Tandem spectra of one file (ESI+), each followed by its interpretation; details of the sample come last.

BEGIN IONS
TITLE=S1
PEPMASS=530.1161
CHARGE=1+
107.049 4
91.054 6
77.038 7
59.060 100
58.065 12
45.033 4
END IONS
C29H14F2N7O2+ fits the precursor and fragments; [M+H]+ of C29H13F2N7O2. Structure not assigned. Retention 307 s.

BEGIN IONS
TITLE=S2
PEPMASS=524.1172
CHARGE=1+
116.107 6
89.060 5 C4H9O2+
71.060 4 C3H7N2+
60.080 6 C3H10N+
59.060 100 C2H7N2+
58.065 6 C3H8N+
45.033 20 C2H5O+
END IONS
Ion C19H19FN7O10+; neutral C19H18FN7O10, RDBE 14; structure open. Retention 318 s.

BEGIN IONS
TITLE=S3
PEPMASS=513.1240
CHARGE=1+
91.054 7 C7H7+
89.059 5
79.054 4 C6H7+
77.038 6 C6H5+
59.060 100 C2H7N2+
58.065 5 C3H8N+
55.054 4 C4H7+
45.033 12 C2H5O+
END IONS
Formula only (level 4): ion C22H16F3N8O4+; adduct uncertain. Retention 354 s.

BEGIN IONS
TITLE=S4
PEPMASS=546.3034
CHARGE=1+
271.060 21 C16H8F3N+•
189.130 8
183.093 50
173.132 9 C13H17+
171.117 8 C13H15+
161.096 9 C11H13O+
159.117 13 C12H15+
157.101 10 C12H13+
151.112 10 C10H15O+
149.096 10 C10H13O+
147.117 11 C11H15+
145.101 14 C11H13+
141.070 8 C11H9+
135.117 9 C10H15+
135.080 9 C9H11O+
133.101 15
133.086 9
131.085 10 C10H11+
128.062 14 C5H7FN3+
125.096 10 C8H13O+
123.081 9
121.101 13 C9H13+
119.086 16
115.075 9 C6H11O2+
115.054 14 C9H7+
109.101 15 C8H13+
109.065 9 C7H9O+
107.086 14 C8H11+
105.070 15 C8H9+
99.081 10 C6H11O+
95.085 16 C7H11+
93.070 10 C7H9+
91.054 16 C7H7+
85.065 15 C5H9O+
81.070 12 C6H9+
59.060 100 C2H7N2+
END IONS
C29H39F3N5O2+ fits the precursor and fragments; [M+H]+ of C29H38F3N5O2. Structure not assigned. Retention 706 s.

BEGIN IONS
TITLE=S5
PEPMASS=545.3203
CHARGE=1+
165.070 15
159.117 11 C12H15+
157.101 11
147.117 11 C11H15+
145.101 14 C11H13+
143.085 10
133.101 17
131.085 12 C10H11+
123.117 9 C9H15+
121.101 17 C9H13+
119.086 19 C9H11+
115.054 10 C9H7+
109.101 19 C8H13+
109.065 10 C7H9O+
107.086 22 C8H11+
105.070 23 C8H9+
95.086 26 C7H11+
93.070 21 C7H9+
91.054 36
89.060 13
86.096 13 C5H12N+
85.065 11 C5H9O+
83.086 11 C6H11+
83.049 9 C5H7O+
81.070 24 C6H9+
79.054 14 C6H7+
77.038 20 C6H5+
69.070 20 C5H9+
67.054 14 C5H7+
65.038 11 C5H5+
59.060 100 C2H7N2+
59.049 44 C3H7O+
57.069 14 C4H9+
57.033 12 C3H5O+
55.054 23 C4H7+
45.033 14 C2H5O+
END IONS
Ion C29H40F3N6O+; neutral C29H39F3N6O, RDBE 12; structure open. Retention 775 s.

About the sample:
Source given for the study: Water
Preparation in this study: Passive sampler HLB disks freeze-dried, spiked with isotope-labelled standards, extracted with acetone, exchanged to methanol; reversed-phase LC-HRMS, pre-defined or in-house method.
This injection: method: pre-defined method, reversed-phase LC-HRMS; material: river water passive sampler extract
